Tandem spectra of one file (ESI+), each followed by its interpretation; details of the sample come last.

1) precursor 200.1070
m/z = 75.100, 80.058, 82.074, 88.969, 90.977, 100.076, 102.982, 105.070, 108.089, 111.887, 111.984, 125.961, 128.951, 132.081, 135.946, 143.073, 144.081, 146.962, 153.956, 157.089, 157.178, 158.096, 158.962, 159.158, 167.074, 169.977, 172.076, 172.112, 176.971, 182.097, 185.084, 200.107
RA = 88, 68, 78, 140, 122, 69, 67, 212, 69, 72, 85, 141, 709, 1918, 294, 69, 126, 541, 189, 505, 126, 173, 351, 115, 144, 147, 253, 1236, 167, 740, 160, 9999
ion = -, -, -, -, -, -, -, C8H9+, -, -, -, -, -, C9H10N+, -, -, C10H10N+, -, -, C11H11N+•, -, C11H12N+, -, -, -, -, C11H10NO+, C12H14N+, -, C13H12N+, -, precursor
-> The ion is C13H14NO+. Possibly formed in the source. (p = 0.98). It comes off at 502 s.

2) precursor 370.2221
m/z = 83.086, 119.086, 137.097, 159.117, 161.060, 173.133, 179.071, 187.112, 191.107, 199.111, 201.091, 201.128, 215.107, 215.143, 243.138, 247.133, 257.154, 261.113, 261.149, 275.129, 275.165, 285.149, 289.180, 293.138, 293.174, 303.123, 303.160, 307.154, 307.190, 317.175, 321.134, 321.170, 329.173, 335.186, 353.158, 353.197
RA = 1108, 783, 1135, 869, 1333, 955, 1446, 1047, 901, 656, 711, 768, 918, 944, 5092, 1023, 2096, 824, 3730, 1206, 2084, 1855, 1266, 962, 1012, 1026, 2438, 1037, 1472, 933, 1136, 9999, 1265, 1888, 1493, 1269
ion = C6H11+, C9H11+, C9H13O+, C12H15+, C10H9O2+, C13H17+, C10H11O3+, C13H15O+, C12H15O2+, C14H15O+, C13H13O2+, C14H17O+, -, -, C16H19O2+, -, C17H21O2+, -, C16H21O3+, C16H19O4+, C17H23O3+, C18H21O3+, C18H25O3+, -, -, -, C18H23O4+, C17H23O5+, C18H27O4+, C19H25O4+, -, C18H25O5+, -, C19H27O5+, -, C19H29O6+
-> Ion C19H32NO6+, likely [M+NH4]+ of C19H28O6; structure open. (p = 0.99). It comes off at 492 s.

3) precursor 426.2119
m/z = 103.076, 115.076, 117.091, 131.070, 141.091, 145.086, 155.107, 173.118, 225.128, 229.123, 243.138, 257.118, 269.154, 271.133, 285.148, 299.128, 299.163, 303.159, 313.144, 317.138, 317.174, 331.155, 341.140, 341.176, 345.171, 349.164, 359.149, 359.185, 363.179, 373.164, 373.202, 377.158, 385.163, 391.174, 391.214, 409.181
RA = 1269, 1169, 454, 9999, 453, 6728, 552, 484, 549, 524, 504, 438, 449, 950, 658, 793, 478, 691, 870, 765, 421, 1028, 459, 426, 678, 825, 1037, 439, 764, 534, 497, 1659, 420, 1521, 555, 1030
ion = C5H11O2+, C6H11O2+, C6H13O2+, C6H11O3+, C8H13O2+, C7H13O3+, C9H15O2+, C9H17O3+, C16H17O+, C15H17O2+, C16H19O2+, -, C18H21O2+, -, -, C18H19O4+, -, C18H23O4+, C19H21O4+, C18H21O5+, -, C19H23O5+, C20H21O5+, -, C20H25O5+, -, C20H23O6+, -, -, -, -, -, -, -, -, -
-> Ion C21H32NO8+, likely [M+NH4]+ of C21H28O8; structure open. (p = 0.94). It comes off at 464 s.

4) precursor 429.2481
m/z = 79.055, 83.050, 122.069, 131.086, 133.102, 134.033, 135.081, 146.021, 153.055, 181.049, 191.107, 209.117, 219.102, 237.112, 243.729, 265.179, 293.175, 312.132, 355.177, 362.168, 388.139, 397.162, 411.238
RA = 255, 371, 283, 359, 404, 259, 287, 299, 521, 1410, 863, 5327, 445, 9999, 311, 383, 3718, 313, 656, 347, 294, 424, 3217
ion = -, -, -, -, C10H13+, -, -, -, C8H9O3+, -, C12H15O2+, C12H17O3+, C13H15O3+, C13H17O4+, -, -, C17H25O4+, -, C18H27O7+, -, -, -, C22H35O7+
-> The ion is C22H37O8+. (p = 0.98). It comes off at 493 s.

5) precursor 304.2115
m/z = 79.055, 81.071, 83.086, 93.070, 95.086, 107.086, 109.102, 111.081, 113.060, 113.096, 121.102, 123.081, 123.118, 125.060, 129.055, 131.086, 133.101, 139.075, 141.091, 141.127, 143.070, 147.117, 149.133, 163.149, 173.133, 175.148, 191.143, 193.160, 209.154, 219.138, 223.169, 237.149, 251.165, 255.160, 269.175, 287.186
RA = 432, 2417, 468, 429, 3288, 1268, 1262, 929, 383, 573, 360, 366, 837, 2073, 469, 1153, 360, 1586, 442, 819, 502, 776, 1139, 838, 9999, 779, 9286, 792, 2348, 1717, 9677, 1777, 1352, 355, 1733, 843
ion = C6H7+, C6H9+, C6H11+, C7H9+, C7H11+, C8H11+, C8H13+, C7H11O+, -, C7H13O+, -, -, C9H15+, C7H9O2+, C6H9O3+, C10H11+, -, C8H11O2+, C8H13O2+, C9H17O+, C7H11O3+, C11H15+, C11H17+, C12H19+, C13H17+, C13H19+, C13H19O+, C13H21O+, C13H21O2+, C14H19O2+, C14H23O2+, C14H21O3+, C15H23O3+, -, C15H25O4+, C15H27O5+
-> The ion is C15H30NO5+. (p = 1.00). It comes off at 488 s.

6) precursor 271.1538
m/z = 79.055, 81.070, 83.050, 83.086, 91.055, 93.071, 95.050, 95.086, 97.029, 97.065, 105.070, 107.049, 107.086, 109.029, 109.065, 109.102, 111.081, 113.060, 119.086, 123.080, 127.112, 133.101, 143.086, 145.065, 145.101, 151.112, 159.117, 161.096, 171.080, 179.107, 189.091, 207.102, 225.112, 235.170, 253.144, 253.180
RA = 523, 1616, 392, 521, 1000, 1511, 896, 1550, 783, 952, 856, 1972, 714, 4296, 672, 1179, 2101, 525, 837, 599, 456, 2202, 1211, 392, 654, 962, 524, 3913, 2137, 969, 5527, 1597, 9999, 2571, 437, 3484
ion = C6H7+, C6H9+, -, C6H11+, C7H7+, C7H9+, C6H7O+, C7H11+, C5H5O2+, C6H9O+, C8H9+, C7H7O+, C8H11+, C6H5O2+, C7H9O+, C8H13+, C7H11O+, C6H9O2+, C9H11+, C8H11O+, C8H15O+, C10H13+, C11H11+, -, C11H13+, C10H15O+, C12H15+, C11H13O+, C12H11O+, C11H15O2+, C12H13O2+, C12H15O3+, C12H17O4+, -, C14H21O4+, -
-> Ion C14H23O5+, likely [M+H]+ of C14H22O5; structure open. (p = 0.94). It comes off at 500 s.

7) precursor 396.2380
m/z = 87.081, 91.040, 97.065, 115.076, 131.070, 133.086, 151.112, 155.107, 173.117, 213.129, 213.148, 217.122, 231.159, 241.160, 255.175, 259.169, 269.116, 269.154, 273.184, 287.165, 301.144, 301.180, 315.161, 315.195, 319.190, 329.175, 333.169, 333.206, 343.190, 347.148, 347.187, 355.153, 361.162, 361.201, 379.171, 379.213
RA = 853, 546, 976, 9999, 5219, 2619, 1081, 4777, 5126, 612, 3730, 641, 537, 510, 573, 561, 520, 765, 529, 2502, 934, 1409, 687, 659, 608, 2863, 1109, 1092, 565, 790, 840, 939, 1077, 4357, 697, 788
ion = C5H11O+, C3H7O3+, C6H9O+, C6H11O2+, C6H11O3+, -, C10H15O+, C9H15O2+, C9H17O3+, C15H17O+, C12H21O3+, C14H17O2+, C12H23O4+, -, C18H23O+, C17H23O2+, -, C18H21O2+, -, C18H23O3+, C18H21O4+, C19H25O3+, C19H23O4+, C20H27O3+, -, C20H25O4+, -, C20H29O4+, C21H27O4+, -, C20H27O5+, -, -, C21H29O5+, -, C21H31O6+
-> Ion C21H34NO6+, likely [M+NH4]+ of C21H30O6; structure open. (p = 0.94). It comes off at 503 s.
Chance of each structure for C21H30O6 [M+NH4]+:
29% Nigakilactone a, COC1=CC(C)C2CC3OC(=O)CC4C(C)C(O)C(O)C(C2(C)C1=O)C34C
4% COC1C(=O)C2C3(C)C(CC4C(C)CC(=O)C(O)C42C)OC(=O)CC3C1C
67% not listed

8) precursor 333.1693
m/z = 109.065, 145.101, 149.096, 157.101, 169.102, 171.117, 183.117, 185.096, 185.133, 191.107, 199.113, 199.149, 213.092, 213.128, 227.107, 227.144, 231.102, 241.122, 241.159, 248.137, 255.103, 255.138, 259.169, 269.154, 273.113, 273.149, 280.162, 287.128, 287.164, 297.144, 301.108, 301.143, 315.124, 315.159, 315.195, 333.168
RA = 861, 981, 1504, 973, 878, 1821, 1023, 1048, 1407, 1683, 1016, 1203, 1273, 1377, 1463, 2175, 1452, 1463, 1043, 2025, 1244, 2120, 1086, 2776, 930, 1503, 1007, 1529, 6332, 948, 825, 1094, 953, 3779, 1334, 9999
ion = C7H9O+, C11H13+, C10H13O+, C12H13+, C13H13+, C13H15+, C14H15+, C13H13O+, C14H17+, C12H15O2+, C14H15O+, C15H19+, C14H13O2+, C15H17O+, C15H15O2+, C16H19O+, C14H15O3+, C16H17O2+, C17H21O+, -, -, C17H19O2+, C17H23O2+, C18H21O2+, C16H17O4+, C17H21O3+, -, C17H19O4+, C18H23O3+, -, -, -, -, C19H23O4+, -, precursor
-> The ion is C19H25O5+. (p = 1.00). It comes off at 470 s.

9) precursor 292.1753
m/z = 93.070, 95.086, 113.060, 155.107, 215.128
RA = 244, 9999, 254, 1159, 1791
ion = -, C7H11+, -, C9H15O2+, C11H19O4+
-> The ion is C13H26NO6+. Class: Carboxylic acids and derivatives. (p = 1.00). It comes off at 476 s.

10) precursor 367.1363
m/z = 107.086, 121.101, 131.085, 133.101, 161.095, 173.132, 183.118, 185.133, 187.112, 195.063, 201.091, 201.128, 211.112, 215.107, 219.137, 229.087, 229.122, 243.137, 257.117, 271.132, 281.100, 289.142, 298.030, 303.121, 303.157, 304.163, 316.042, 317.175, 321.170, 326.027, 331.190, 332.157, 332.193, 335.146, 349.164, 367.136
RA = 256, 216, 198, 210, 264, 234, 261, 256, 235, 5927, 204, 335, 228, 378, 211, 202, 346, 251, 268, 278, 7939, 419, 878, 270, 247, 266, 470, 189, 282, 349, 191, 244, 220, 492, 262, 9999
ion = -, -, -, -, -, -, -, -, -, C8H12NaO4+, -, C14H17O+, -, C14H15O2+, -, -, C15H17O2+, -, -, -, C12H18NaO6+, C15H22NaO4+, -, -, -, -, -, -, -, -, -, -, -, -, -, precursor
-> The ion is C16H24NaO8+. (p = 0.99). It comes off at 484 s.

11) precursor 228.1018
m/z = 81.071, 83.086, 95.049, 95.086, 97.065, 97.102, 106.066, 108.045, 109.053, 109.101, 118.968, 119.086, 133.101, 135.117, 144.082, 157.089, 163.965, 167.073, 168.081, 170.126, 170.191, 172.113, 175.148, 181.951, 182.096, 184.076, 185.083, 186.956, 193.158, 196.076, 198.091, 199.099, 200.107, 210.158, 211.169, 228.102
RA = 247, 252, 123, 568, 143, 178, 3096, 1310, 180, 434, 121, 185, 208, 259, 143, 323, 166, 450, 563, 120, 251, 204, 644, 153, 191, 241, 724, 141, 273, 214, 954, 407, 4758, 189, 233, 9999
ion = C6H9+, -, -, -, -, -, C7H8N+, C6H6NO+, -, -, -, -, -, -, -, -, -, -, C12H10N+, -, -, C12H14N+, -, -, C13H12N+, C12H10NO+, C12H11NO+•, -, -, C13H10NO+, C13H12NO+, -, C13H14NO+, -, -, precursor
-> The ion is C14H14NO2+. (p = 1.00). It comes off at 500 s.

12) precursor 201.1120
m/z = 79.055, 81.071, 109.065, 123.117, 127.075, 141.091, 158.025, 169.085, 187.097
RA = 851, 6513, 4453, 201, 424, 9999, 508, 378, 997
ion = C6H7+, C6H9+, C7H9O+, -, C7H11O2+, C8H13O2+, -, -, C9H15O4+
-> The ion is C10H17O4+. (p = 1.00). It comes off at 487 s.

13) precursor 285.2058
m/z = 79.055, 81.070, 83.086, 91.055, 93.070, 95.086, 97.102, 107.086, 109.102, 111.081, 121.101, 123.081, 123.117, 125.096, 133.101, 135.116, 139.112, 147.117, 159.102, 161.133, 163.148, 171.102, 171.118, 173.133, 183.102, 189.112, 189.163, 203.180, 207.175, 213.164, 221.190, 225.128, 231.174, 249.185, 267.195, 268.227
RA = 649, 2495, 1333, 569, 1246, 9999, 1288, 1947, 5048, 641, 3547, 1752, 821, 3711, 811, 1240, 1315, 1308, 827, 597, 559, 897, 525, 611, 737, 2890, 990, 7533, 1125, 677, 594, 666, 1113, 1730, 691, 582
ion = C6H7+, C6H9+, C6H11+, C7H7+, C7H9+, C7H11+, C7H13+, C8H11+, C8H13+, C7H11O+, C9H13+, C8H11O+, C9H15+, C8H13O+, C10H13+, C10H15+, C9H15O+, C11H15+, C8H15O3+, -, C12H19+, C9H15O3+, C13H15+, C13H17+, C10H15O3+, C9H17O4+, -, C15H23+, C14H23O+, C16H21+, C15H25O+, -, C16H23O+, C16H25O2+, C16H27O3+, -
-> The ion is C16H29O4+. (p = 1.00). It comes off at 497 s.

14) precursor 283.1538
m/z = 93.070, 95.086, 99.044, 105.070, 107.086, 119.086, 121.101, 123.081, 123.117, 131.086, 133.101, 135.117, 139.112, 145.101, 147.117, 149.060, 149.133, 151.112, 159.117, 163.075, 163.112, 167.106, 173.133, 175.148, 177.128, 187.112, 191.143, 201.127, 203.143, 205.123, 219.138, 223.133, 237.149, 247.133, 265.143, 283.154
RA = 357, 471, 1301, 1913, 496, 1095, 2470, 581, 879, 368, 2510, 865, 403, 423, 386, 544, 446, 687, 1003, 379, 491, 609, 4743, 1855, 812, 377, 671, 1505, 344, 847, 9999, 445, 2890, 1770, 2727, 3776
ion = -, C7H11+, C5H7O2+, C8H9+, C8H11+, C9H11+, C9H13+, C8H11O+, C9H15+, -, C10H13+, C10H15+, C9H15O+, C11H13+, -, C9H9O2+, C11H17+, C10H15O+, C12H15+, -, C11H15O+, C10H15O2+, C13H17+, C13H19+, C12H17O+, -, C13H19O+, C14H17O+, -, C13H17O2+, C14H19O2+, C13H19O3+, C14H21O3+, C15H19O3+, C15H21O4+, precursor
-> The ion is C15H23O5+. (p = 1.00). It comes off at 502 s.

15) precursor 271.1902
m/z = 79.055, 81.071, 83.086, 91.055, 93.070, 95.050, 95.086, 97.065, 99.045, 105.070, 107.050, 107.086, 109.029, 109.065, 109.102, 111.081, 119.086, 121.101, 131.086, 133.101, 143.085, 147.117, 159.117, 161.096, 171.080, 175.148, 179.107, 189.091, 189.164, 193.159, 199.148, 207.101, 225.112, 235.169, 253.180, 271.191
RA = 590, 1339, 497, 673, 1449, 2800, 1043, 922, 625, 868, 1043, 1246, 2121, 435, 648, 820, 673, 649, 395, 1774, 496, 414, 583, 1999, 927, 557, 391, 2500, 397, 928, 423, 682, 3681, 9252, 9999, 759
ion = C6H7+, C6H9+, C6H11+, C7H7+, C7H9+, C6H7O+, C7H11+, C6H9O+, C5H7O2+, C8H9+, C7H7O+, C8H11+, C6H5O2+, C7H9O+, C8H13+, C7H11O+, C9H11+, C9H13+, -, C10H13+, C11H11+, C11H15+, C12H15+, -, -, C13H19+, -, -, -, C13H21O+, C15H19+, -, -, C15H23O2+, C15H25O3+, precursor
-> The ion is C15H27O4+. (p = 1.00). It comes off at 498 s.

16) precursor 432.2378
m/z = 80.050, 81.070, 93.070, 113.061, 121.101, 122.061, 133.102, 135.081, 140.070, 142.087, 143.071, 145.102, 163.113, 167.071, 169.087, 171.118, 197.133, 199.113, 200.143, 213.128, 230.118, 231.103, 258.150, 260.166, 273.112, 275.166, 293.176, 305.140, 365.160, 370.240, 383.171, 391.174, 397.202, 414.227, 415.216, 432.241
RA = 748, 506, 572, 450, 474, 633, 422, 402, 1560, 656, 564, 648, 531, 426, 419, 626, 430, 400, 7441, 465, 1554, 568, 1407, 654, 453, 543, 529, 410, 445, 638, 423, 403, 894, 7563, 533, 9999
ion = C5H6N+, C6H9+, C7H9+, -, C9H13+, C7H8NO+, C10H13+, C9H11O+, C7H10NO2+, C7H12NO2+, C7H11O3+, C11H13+, C11H15O+, C9H11O3+, -, C13H15+, C15H17+, -, C14H18N+, C15H17O+, C14H16NO2+, C14H15O3+, C16H20NO2+, C16H22NO2+, C16H17O4+, -, -, C17H21O5+, -, C23H32NO3+, -, -, C24H29O5+, C24H32NO5+, -, precursor
-> The ion is C24H34NO6+. (p = 0.91). It comes off at 484 s.

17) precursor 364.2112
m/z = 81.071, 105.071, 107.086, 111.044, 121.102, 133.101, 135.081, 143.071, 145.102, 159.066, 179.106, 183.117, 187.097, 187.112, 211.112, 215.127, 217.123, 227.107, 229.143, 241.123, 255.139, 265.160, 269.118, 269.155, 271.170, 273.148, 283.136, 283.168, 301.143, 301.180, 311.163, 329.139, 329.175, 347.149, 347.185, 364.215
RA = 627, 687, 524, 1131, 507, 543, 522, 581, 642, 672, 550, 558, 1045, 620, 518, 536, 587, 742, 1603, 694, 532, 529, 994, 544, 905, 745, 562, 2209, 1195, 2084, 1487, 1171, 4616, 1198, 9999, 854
ion = C6H9+, C8H9+, C8H11+, C6H7O2+, C9H13+, C10H13+, C9H11O+, C7H11O3+, C11H13+, C7H11O4+, C11H15O2+, C14H15+, C9H15O4+, C13H15O+, -, -, C14H17O2+, -, -, -, C17H19O2+, C19H21O+, C17H17O3+, C18H21O2+, C18H23O2+, C17H21O3+, -, -, C18H21O4+, C19H25O3+, -, -, C20H25O4+, -, C20H27O5+, precursor
-> Ion C20H30NO5+, likely [M+NH4]+ of C20H26O5; structure open. (p = 0.94). It comes off at 469 s.

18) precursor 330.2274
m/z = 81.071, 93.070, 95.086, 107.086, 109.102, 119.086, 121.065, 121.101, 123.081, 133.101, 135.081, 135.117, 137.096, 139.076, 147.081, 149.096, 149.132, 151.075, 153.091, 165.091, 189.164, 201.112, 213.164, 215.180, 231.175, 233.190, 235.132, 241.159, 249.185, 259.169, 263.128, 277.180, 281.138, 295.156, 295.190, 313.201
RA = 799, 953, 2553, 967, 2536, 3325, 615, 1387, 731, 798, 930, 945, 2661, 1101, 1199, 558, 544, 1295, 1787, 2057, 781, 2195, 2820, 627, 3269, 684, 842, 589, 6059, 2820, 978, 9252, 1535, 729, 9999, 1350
ion = C6H9+, C7H9+, C7H11+, C8H11+, C8H13+, C9H11+, C8H9O+, C9H13+, C8H11O+, C10H13+, C9H11O+, C10H15+, C9H13O+, C8H11O2+, C10H11O+, C10H13O+, C11H17+, C9H11O2+, C9H13O2+, C10H13O2+, C14H21+, C10H17O4+, C16H21+, C16H23+, C16H23O+, C16H25O+, -, C17H21O+, C16H25O2+, C17H23O2+, -, C17H25O3+, -, -, C17H27O4+, C17H29O5+
-> The ion is C17H32NO5+. (p = 1.00). It comes off at 474 s.

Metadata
Source given for the study: environmental samples
Mass spectrometer: Q Exactive
Setting: surface seawater, pier
Material: seawater dissolved organic matter
Method: acidic mobile phase
Title: 2D-DOM I
